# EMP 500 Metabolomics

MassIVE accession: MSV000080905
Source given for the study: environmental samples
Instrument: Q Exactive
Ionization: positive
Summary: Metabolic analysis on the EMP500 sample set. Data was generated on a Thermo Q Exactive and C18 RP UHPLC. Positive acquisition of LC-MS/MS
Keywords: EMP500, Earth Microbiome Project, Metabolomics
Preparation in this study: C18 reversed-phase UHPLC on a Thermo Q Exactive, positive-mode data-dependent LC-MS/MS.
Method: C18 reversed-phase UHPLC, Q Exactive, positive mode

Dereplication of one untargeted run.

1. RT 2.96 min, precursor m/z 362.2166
81.0700|11% (C6H9+) / 85.0284|29% (C4H5O2+) / 93.0699|10% (C7H9+)
95.0855|10% (C7H11+) / 97.0648|15% (C6H9O+) / 111.0804|38% (C7H11O+)
121.1011|11% (C9H13+) / 125.0597|11% (C7H9O2+) / 139.0753|18% (C8H11O2+)
157.0860|100% (C8H13O3+) / 167.0703|34% (C9H11O3+) / 203.1276|14% (C10H19O4+)
249.1846|12% (C16H25O2+) / 327.1800|18% (C17H27O6+ (H2O + NH3 lost))
C17H32NO7+; most likely C17H28O7 as [M+NH4]+. No structure assigned.
Possible structures for C17H28O7 [M+NH4]+ (probability): Monic acid A, CC(=CC(=O)O)CC1OCC(CC2OC2C(C)C(C)O)C(O)C1O: 0.28 | none of these: 0.72

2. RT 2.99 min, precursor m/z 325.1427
99.0440|14% (C5H7O2+) / 107.0490|94% (C7H7O+) / 117.0697|14% (C9H9+)
121.0647|14% (C8H9O+) / 133.0647|81% (C9H9O+) / 146.0362|18% (C9H6O2+•)
147.0803|29% (C10H11O+) / 153.0545|48% (C8H9O3+) / 177.0546|66% (C10H9O3+)
178.0623|60% (C10H10O3+•) / 179.0701|20% (C10H11O3+) / 185.0959|21% (C13H13O+)
191.0702|31% (C11H11O3+) / 325.1428|100% (C20H21O4+ (precursor))
The ion is C20H21O4+.

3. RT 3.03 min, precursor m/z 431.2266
81.0700|31% (C6H9+) / 95.0855|35% (C7H11+) / 97.1011|45% (C7H13+)
107.0854|37% (C8H11+) / 123.0803|88% (C8H11O+) / 125.0960|91% (C8H13O+)
141.0909|27% (C8H13O2+) / 143.1066|34% (C8H15O2+) / 187.0964|26% (C9H15O4+)
189.1121|47% (C9H17O4+) / 227.1277|100% (C12H19O4+) / 243.1224|31% (C12H19O5+)
245.1379|39% (C12H21O5+) / 413.2164|34% (C21H33O8+ (H2O lost))
The ion is C21H35O9+.

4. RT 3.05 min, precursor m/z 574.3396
95.0854|14% / 107.0854|12% / 126.0218|100% (C2H8NO3S+)
145.1010|11% (C11H13+) / 159.1167|12% (C12H15+) / 213.1635|10% (C16H21+)
236.0585|16% (C8H14NO5S+) / 253.1947|56% (C19H25+) / 264.0894|13% (C10H18NO5S+)
281.2256|11% (C21H29+) / 321.2570|25% / 377.2834|14% (C27H37O+)
502.2979|33% (C29H44NO4S+ (H8O4 lost)) / 520.3085|40% (C29H46NO5S+ (3 H2O lost))
C29H51NO8S, [M+H]+: CC(CCC(O)C(C)C(=O)NCCS(=O)(=O)O)C1CCC2C3C(O)CC4CC(O)CCC4(C)C3CC(O)C12C or an isomer (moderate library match).

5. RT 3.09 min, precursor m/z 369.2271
55.0547|23% (C4H7+) / 67.0546|20% (C5H7+) / 79.0544|15% (C6H7+)
81.0700|20% (C6H9+) / 83.0857|19% (C6H11+) / 97.1012|67% (C7H13+)
107.0854|30% (C8H11+) / 125.0960|91% (C8H13O+) / 153.0909|33% (C9H13O2+)
171.1018|17% (C9H15O3+) / 189.1120|79% (C9H17O4+) / 209.1169|16% (C12H17O3+)
227.1277|17% (C12H19O4+) / 369.2282|100% (C20H33O6+ (precursor))
The ion is C20H33O6+.

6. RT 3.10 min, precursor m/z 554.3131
95.0855|13% (C7H11+) / 126.0219|100% (C2H8NO3S+) / 145.1011|8% (C11H13+)
159.1168|9% (C12H15+) / 173.1322|7% (C13H17+) / 251.1794|7% (C19H23+)
279.2099|7% (C21H27+) / 297.2205|12% (C21H29O+) / 365.2843|9% (C26H37O+)
375.2685|9% (C27H35O+) / 393.2787|14% (C27H37O2+) / 411.2887|11% (C27H39O3+)
518.2935|12% (C29H44NO5S+ (2 H2O lost)) / 536.3035|17% (C29H46NO6S+ (H2O lost))
Best ion formula, uncertain: C29H48NO7S+. Another ion of the same compound would help confirm this.

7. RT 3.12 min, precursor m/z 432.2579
81.0700|65% (C6H9+) / 89.0596|17% (C4H9O2+) / 95.0491|19% (C6H7O+)
101.0597|21% (C5H9O2+) / 117.0698|32% (C9H9+) / 125.0959|23% (C8H13O+)
149.0961|18% (C10H13O+) / 163.1117|17% (C11H15O+) / 167.1067|33% (C10H15O2+)
175.1116|24% (C12H15O+) / 189.1121|24% (C9H17O4+) / 191.1065|40% (C12H15O2+)
209.1171|100% (C12H17O3+) / 397.2221|72% (C21H33O7+ (H2O + NH3 lost))
C21H38NO8+; most likely C21H34O8 as [M+NH4]+. No structure assigned.

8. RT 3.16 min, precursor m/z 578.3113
59.0495|7% (C3H7O+) / 97.0647|4% (C6H9O+) / 99.0440|4%
125.0959|5% (C8H13O+) / 139.0753|4% / 148.0038|100%
204.0300|23% / 391.2970|4% / 409.3076|15% (C26H42NaO2+)
427.3185|6% / 453.2973|6% (C27H42NaO4+) / 542.2878|5%
560.3015|6% (C29H47NNaO6S+ (H2O lost)) / 578.3114|22% (C29H49NNaO7S+ (precursor))
C29H49NNaO7S+; most likely C29H49NO7S as [M+Na]+. No structure assigned.

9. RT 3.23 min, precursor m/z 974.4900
95.0854|44% (C7H11+) / 109.1011|34% (C8H13+) / 121.1010|25% (C9H13+)
123.1167|20% (C9H15+) / 141.0181|27% (C6H5O4+) / 149.1325|31% (C11H17+)
189.1637|41% (C14H21+) / 191.1793|100% (C14H23+) / 201.1636|53% (C15H21+)
203.1793|70% (C15H23+) / 205.1950|63% (C15H25+) / 247.1689|39% (C16H23O2+)
393.3511|20% (C29H45+) / 439.3568|87% (C30H47O2+)
[M+NH4]+ of C47H72O20: Betavulgaroside III, CC1(C)CCC2(C(=O)OC3OC(CO)C(O)C(O)C3O)CCC3(C)C(=CCC4C5(C)CCC(OC6OC(C(=O)O)C(O)C(OC(OCC(=O)O)C(O)C(=O)O)C6O)C(C)(C)C5CCC43C)C2C1, or an isomer much like it.
Possible structures for C47H72O20 [M+NH4]+ (probability): Betavulgaroside III, CC1(C)CCC2(C(=O)OC3OC(CO)C(O)C(O)C3O)CCC3(C)C(=CCC4C5(C)CCC(OC6OC(C(=O)O)C(O)C(OC(OCC(=O)O)C(O)C(=O)O)C6O)C(C)(C)C5CCC43C)C2C1: 0.19 | none of these: 0.81

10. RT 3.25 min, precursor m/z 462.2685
59.0495|57% (C3H7O+) / 81.0699|54% (C6H9+) / 83.0491|49% (C5H7O+)
95.0854|64% (C7H11+) / 107.0854|57% (C8H11+) / 125.0960|100% (C8H13O+)
137.0961|87% (C9H13O+) / 143.1065|47% (C8H15O2+) / 227.1277|76% (C12H19O4+)
239.1275|98% (C13H19O4+) / 241.1432|63% (C13H21O4+) / 245.1380|45% (C12H21O5+)
257.1378|55% (C13H21O5+) / 427.2296|56%
C22H40NO9+; most likely C22H36O9 as [M+NH4]+. No structure assigned.

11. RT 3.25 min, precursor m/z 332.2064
81.0700|28% (C6H9+) / 83.0855|11% (C6H11+) / 85.0648|29% (C5H9O+)
95.0855|12% (C7H11+) / 97.1012|14% (C7H13+) / 107.0855|9% (C8H11+)
109.0283|15% (C6H5O2+) / 109.0648|23% (C7H9O+) / 125.0961|24% (C8H13O+)
127.0390|10% (C6H7O3+) / 127.0753|95% (C7H11O2+) / 149.0598|22% (C9H9O2+)
171.1015|18% (C9H15O3+) / 189.1121|100% (C9H17O4+)
C16H30NO6+; most likely C16H26O6 as [M+NH4]+. No structure assigned.

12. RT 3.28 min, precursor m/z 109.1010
55.0547|6% (C4H7+ (C4H6 lost)) / 67.0545|100% (C5H7+ (C3H6 lost)) / 68.0578|3%
69.0701|2% / 72.9372|2% / 77.9988|7%
79.0543|4% / 81.0336|14% / 81.0699|22% (C6H9+ (C2H4 lost))
86.0064|8% / 87.0040|85% / 96.0092|9%
107.0853|3% / 109.1011|60% (C8H13+ (precursor))
The ion is C8H13+.

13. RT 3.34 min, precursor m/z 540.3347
95.0854|13% (C7H11+) / 121.1011|11% (C9H13+) / 126.0219|100% (C2H8NO3S+)
135.1167|9% (C10H15+) / 147.1167|10% (C11H15+) / 159.1167|12% (C12H15+)
161.1324|11% (C12H17+) / 175.1480|9% (C13H19+) / 201.1636|17% (C15H21+)
215.1794|15% (C16H23+) / 236.0585|12% / 323.2726|11%
504.3139|19% / 522.3246|15%
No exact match. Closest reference: (((7a,12b)-7,12-dihydroxy-24-oxocholan-24-yl)amino)ethanesulfonic acid, CC(CCC(=O)NCCS(=O)(=O)O)C1CCC2C3C(O)CC4CCCCC4(C)C3CC(O)C12C ([M+H-H2O]+ 482.2935), shifted by +58.0419 (+C3H6O). That gives C29H50NO6S+. The link is tentative.

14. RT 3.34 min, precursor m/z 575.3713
95.0855|11% (C7H11+) / 107.0855|10% (C8H11+) / 121.1011|11% (C9H13+)
126.0219|100% (C2H8NO3S+) / 147.1167|9% (C11H15+) / 159.1169|10% (C12H15+)
161.1324|11% (C12H17+) / 201.1637|17% (C15H21+) / 215.1795|13% (C16H23+)
236.0587|14% / 323.2728|12% / 504.3139|33%
522.3246|63% (C29H48NO5S+ (2 H2O + NH3 lost)) / 523.3279|9%
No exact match. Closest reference: Taurochenodeoxycholic acid, CC(CCC(=O)NCCS(=O)(=O)O)C1CCC2C3C(O)CC4CC(O)CCC4(C)C3CCC12C ([M+NH4]+ 517.3306), shifted by +58.0419 (+C3H6O). Likely C29H51NO7S, observed as [M+NH4]+. The link is tentative.

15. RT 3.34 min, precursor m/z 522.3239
81.0700|11% (C6H9+) / 95.0854|17% (C7H11+) / 107.0854|13% (C8H11+)
121.1011|15% (C9H13+) / 126.0218|100% (C2H8NO3S+) / 135.1167|12% (C10H15+)
147.1167|12% (C11H15+) / 159.1168|13% (C12H15+) / 161.1324|13% (C12H17+)
201.1636|17% (C15H21+) / 215.1794|17% (C16H23+) / 236.0585|12%
323.2729|12% (C24H35+) / 504.3137|14%
Level 3: related to the [M+H-H2O]+ ion of (((7b)-7-hydroxy-24-oxocholan-24-yl)amino)ethanesulfonic acid, CC(CCC(=O)NCCS(=O)(=O)O)C1CCC2C3C(O)CC4CCCCC4(C)C3CCC12C, with +C3H4O (+56.0262 Da). Ion formula C29H48NO5S+. Treat the relationship as a lead only. Co-elutes with 13, which gives this ion as a fragment: possibly formed in the source.

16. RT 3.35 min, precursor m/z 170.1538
55.0547|7% (C4H7+) / 69.0701|6% (C5H9+) / 70.0654|20% (C4H8N+)
72.0446|5% (C3H6NO+ (C7H14 lost)) / 81.0700|5% (C6H9+ (C4H11NO lost)) / 83.0856|6% (C6H11+ (C4H9NO lost))
88.9526|6% / 89.0709|6% / 93.0699|5% (C7H9+ (C3H11NO lost))
100.1120|9% (C6H14N+ (C4H6O lost)) / 107.0854|4% (C8H11+ (C2H9NO lost)) / 142.1589|6% (C9H20N+ (CO lost))
152.1435|14% (C10H18N+ (H2O lost)) / 170.1539|100% (C10H20NO+ (precursor))
The ion is C10H20NO+.

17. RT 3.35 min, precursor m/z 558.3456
95.0854|12% (C7H11+) / 107.0854|9% (C8H11+) / 121.1011|10% (C9H13+)
126.0218|100% (C2H8NO3S+) / 147.1167|9% (C11H15+) / 159.1167|10% (C12H15+)
161.1324|11% (C12H17+) / 201.1635|17% (C15H21+) / 215.1794|14% (C16H23+)
236.0585|12% (C8H14NO5S+) / 323.2728|11% / 379.2992|10% (C27H39O+)
504.3138|25% (C29H46NO4S+ (3 H2O lost)) / 522.3243|28% (C29H48NO5S+ (2 H2O lost))
C29H52NO7S+; most likely C29H51NO7S as [M+H]+. No structure assigned. Likely class: Steroids and steroid derivatives.

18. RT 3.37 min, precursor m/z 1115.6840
95.0855|9% (C7H11+) / 126.0219|100% (C2H8NO3S+) / 147.1167|9% (C11H15+)
159.1167|10% (C12H15+) / 161.1324|9% (C12H17+) / 201.1635|17% (C15H21+)
215.1794|16% (C16H23+) / 236.0586|17% (C8H14NO5S+) / 264.0897|10% (C10H18NO5S+)
323.2726|14% (C24H35+) / 504.3139|38% / 522.3245|97%
523.3281|11% / 540.3351|15%
C58H103N2O14S2+; most likely C29H51NO7S as [2M+H]+. No structure assigned. Another ion of the same compound would help confirm this.

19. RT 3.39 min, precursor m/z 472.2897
70.0654|24% (C4H8N+) / 81.0700|25% (C6H9+) / 83.0856|26% (C6H11+)
93.0699|25% (C7H9+) / 95.0855|33% (C7H11+) / 98.0600|26% (C5H8NO+)
99.0440|30% (C5H7O2+) / 107.0855|32% (C8H11+) / 109.1011|28% (C8H13+)
111.0805|28% (C7H11O+) / 125.0960|38% (C8H13O+) / 210.1489|28% (C12H20NO2+)
224.1647|33% (C13H22NO2+) / 472.2906|100% (C24H42NO8+ (precursor))
The ion is C24H42NO8+.

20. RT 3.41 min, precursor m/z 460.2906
59.0495|19% (C3H7O+) / 89.0597|51% (C4H9O2+) / 95.0855|21% (C7H11+)
97.1011|23% (C7H13+) / 99.0440|23% (C5H7O2+) / 107.0854|29% (C8H11+)
125.0960|28% (C8H13O+) / 133.0859|33% (C6H13O3+) / 135.1167|32% (C10H15+)
163.1117|57% (C11H15O+) / 217.1433|72% (C11H21O4+) / 227.1277|100% (C12H19O4+)
283.1533|36% (C15H23O5+) / 425.2534|61% (C23H37O7+ (H2O + NH3 lost))
C23H42NO8+; most likely C23H38O8 as [M+NH4]+. No structure assigned.

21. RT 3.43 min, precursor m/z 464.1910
81.0699|2% / 89.0597|19% (C4H9O2+) / 95.0855|3%
99.0439|2% / 105.0334|12% (C7H5O+) / 107.0855|2%
109.1011|2% / 125.0959|3% / 149.0233|48% (C8H5O3+)
149.0597|100% (C9H9O2+) / 150.0632|4% / 193.0858|21% (C11H13O3+)
237.0752|3%
C23H30NO9+; most likely C23H26O9 as [M+NH4]+. No structure assigned. Likely class: Benzene and substituted derivatives.
Possible structures for C23H26O9 [M+NH4]+ (probability): O=C(OCCOCCOC(=O)c1ccccc1C(=O)OCCOCCO)c1ccccc1 (in silico): 0.23 | none of these: 0.77

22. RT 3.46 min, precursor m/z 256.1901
67.0545|4% (C5H7+) / 69.0702|2% (C5H9+) / 70.0654|12% (C4H8N+)
88.0757|9% (C4H10NO+) / 89.0597|3% / 95.0855|2% (C7H11+)
98.0600|9% (C5H8NO+) / 109.1011|10% (C8H13+) / 114.0549|5% (C5H8NO2+)
137.0960|3% (C9H13O+) / 206.1537|4% (C13H20NO+ (CH6O2 lost)) / 224.1645|24% (C13H22NO2+ (CH4O lost))
238.1800|7% (C14H24NO2+ (H2O lost)) / 256.1904|100% (C14H26NO3+ (precursor))
The ion is C14H26NO3+.

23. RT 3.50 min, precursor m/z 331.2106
55.0547|9% (C4H7+) / 81.0700|11% (C6H9+) / 83.0856|15% (C6H11+)
95.0854|8% (C7H11+) / 97.1011|48% (C7H13+) / 107.0854|16% (C8H11+)
121.1011|7% (C9H13+) / 125.0960|86% (C8H13O+) / 143.1066|13% (C8H15O2+)
149.0597|18% (C9H9O2+) / 153.0910|9% (C9H13O2+) / 171.1015|22% (C9H15O3+)
177.1638|10% (C13H21+) / 189.1120|100% (C9H17O4+)
C17H31O6+; most likely C17H30O6 as [M+H]+. No structure assigned.
Possible structures for C17H30O6 [M+H]+ (probability): O=C(O)CCCCCCCOC(=O)CCCCCCCC(=O)O (in silico): 0.10 | none of these: 0.90

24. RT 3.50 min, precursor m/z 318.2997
71.0858|4% (C5H11+) / 81.0698|3% (C6H9+) / 85.0649|4% (C5H9O+)
88.0756|9% / 95.0854|6% (C7H11+) / 99.0440|3% (C5H7O2+)
99.0803|4% (C6H11O+) / 102.0914|6% / 113.0960|17% (C7H13O+)
125.0962|4% (C8H13O+) / 256.2631|44% (C16H34NO+ (C2H6O2 lost)) / 257.2666|4%
300.2885|4% (C18H38NO2+ (H2O lost)) / 318.2998|100% (C18H40NO3+ (precursor))
The ion is C18H40NO3+.

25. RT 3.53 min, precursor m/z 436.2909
55.0547|12% (C4H7+) / 81.0700|10% (C6H9+) / 83.0856|13% (C6H11+)
97.1012|46% (C7H13+) / 107.0855|24% (C8H11+) / 125.0961|73% (C8H13O+)
135.0803|14% (C9H11O+) / 143.1067|13% (C8H15O2+) / 153.0909|13% (C9H13O2+)
189.1122|23% (C9H17O4+) / 203.1276|33% (C10H19O4+) / 217.1435|100% (C11H21O4+)
259.1535|56% (C13H23O5+) / 401.2537|42% (C21H37O7+ (H2O + NH3 lost))
C21H42NO8+; most likely C21H38O8 as [M+NH4]+. No structure assigned.

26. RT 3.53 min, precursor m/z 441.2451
59.0495|12% (C3H7O+) / 81.0700|17% (C6H9+) / 93.0699|15% (C7H9+)
95.0854|16% (C7H11+) / 97.1011|21% (C7H13+) / 99.0440|13% (C5H7O2+)
107.0855|22% (C8H11+) / 109.1012|18% (C8H13+) / 125.0960|28% (C8H13O+)
133.1012|23% (C10H13+) / 149.0596|30% (C9H9O2+) / 151.1117|16% (C10H15O+)
225.1099|24% (C10H18NaO4+) / 441.2455|100% (C21H38NaO8+ (precursor))
C21H38NaO8+; most likely C21H38O8 as [M+Na]+. No structure assigned. Another ion of the same compound would help confirm this.

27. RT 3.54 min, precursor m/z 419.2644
55.0547|22% (C4H7+) / 67.0545|19% (C5H7+) / 79.0544|18% (C6H7+)
81.0699|21% (C6H9+) / 83.0856|22% (C6H11+) / 95.0855|19% (C7H11+)
97.1011|69% (C7H13+) / 107.0855|40% (C8H11+) / 125.0960|100% (C8H13O+)
189.1121|32% (C9H17O4+) / 203.1276|37% (C10H19O4+) / 217.1433|81% (C11H21O4+)
259.1534|45% (C13H23O5+) / 401.2542|29% (C21H37O7+ (H2O lost))
C21H39O8+; most likely C21H38O8 as [M+H]+. No structure assigned.

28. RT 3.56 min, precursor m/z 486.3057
67.0545|15% (C5H7+) / 70.0654|20% (C4H8N+) / 88.0757|18% (C4H10NO+)
95.0855|12% (C7H11+) / 97.1012|22% (C7H13+) / 98.0600|23% (C5H8NO+)
107.0854|15% (C8H11+) / 109.1011|29% (C8H13+) / 125.0961|29% (C8H13O+)
189.1121|12% (C9H17O4+) / 224.1646|76% (C13H22NO2+) / 316.2116|27% (C16H30NO5+)
468.2951|14% (C25H42NO7+ (H2O lost)) / 486.3060|100% (C25H44NO8+ (precursor))
The ion is C25H44NO8+.

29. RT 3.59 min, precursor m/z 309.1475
107.0490|51% (C7H7O+) / 133.0647|58% (C9H9O+) / 137.0596|71% (C8H9O2+)
147.0440|24% (C9H7O2+) / 147.0803|22% (C10H11O+) / 161.0597|41% (C10H9O2+)
162.0675|71% (C10H10O2+•) / 163.0754|19% (C10H11O2+) / 185.0961|25% (C13H13O+)
229.0857|22% (C14H13O3+ (C6H8 lost)) / 235.0751|49% (C16H11O2+ (C4H10O lost)) / 267.1012|25% (C17H15O3+ (C3H6 lost))
277.1218|22% (C19H17O2+ (CH4O lost)) / 309.1475|100% (C20H21O3+ (precursor))
The ion is C20H21O3+.

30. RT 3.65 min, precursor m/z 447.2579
55.0547|20% (C4H7+) / 81.0700|19% (C6H9+) / 83.0857|19% (C6H11+)
97.1012|60% (C7H13+) / 107.0855|31% (C8H11+) / 125.0960|100% (C8H13O+)
133.0647|44% (C9H9O+) / 135.0803|18% (C9H11O+) / 189.1121|54% (C9H17O4+)
203.1273|25% (C10H19O4+) / 227.1277|79% (C12H19O4+) / 245.1378|40% (C12H21O5+)
259.1535|21% (C13H23O5+) / 429.2479|32% (C22H37O8+ (H2O lost))
C22H39O9+; most likely C22H38O9 as [M+H]+. No structure assigned.

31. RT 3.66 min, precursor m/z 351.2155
71.0858|14% / 81.0700|14% (C6H9+) / 87.0441|9%
93.0698|11% (C7H9+) / 95.0854|15% (C7H11+) / 99.0440|9%
99.0803|14% / 107.0856|13% (C8H11+) / 109.1012|8% (C8H13+)
119.0855|8% (C9H11+) / 123.0802|9% (C8H11O+) / 125.0961|9% (C8H13O+)
133.1010|8% (C10H13+) / 351.2150|100% (C20H31O5+ (precursor))
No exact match. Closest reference: FA 18:3;O2 ([M+H-H2O]+ 293.2111), shifted by +58.0055 (+C2H2O2). That gives C20H31O5+. The formula is firmer than the structure.

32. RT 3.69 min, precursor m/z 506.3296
81.0700|43% (C6H9+) / 95.0854|56% (C7H11+) / 107.0855|43% (C8H11+)
109.1011|40% (C8H13+) / 121.1011|48% (C9H13+) / 126.0219|100% (C2H8NO3S+)
135.1167|44% (C10H15+) / 147.1167|46% (C11H15+) / 161.1323|53% (C12H17+)
175.1481|43% (C13H19+) / 201.1635|74% (C15H21+) / 215.1794|57% (C16H23+)
381.3153|46% (C27H41O+) / 506.3303|92% (C29H48NO4S+ (precursor))
The ion is C29H48NO4S+.

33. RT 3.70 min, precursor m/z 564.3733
55.0547|21% (C4H7+) / 83.0856|17% (C6H11+) / 97.1012|63% (C7H13+)
107.0855|24% (C8H11+) / 125.0960|100% (C8H13O+) / 143.1066|20% (C8H15O2+)
148.0038|16% / 189.1120|69% (C9H17O4+) / 217.1433|20% (C11H21O4+)
227.1277|31% (C12H19O4+) / 245.1378|30% (C12H21O5+) / 359.2429|28% (C19H35O6+)
369.2271|28% / 387.2377|61% (C20H35O7+)
C28H54NO10+; most likely C28H50O10 as [M+NH4]+. No structure assigned.
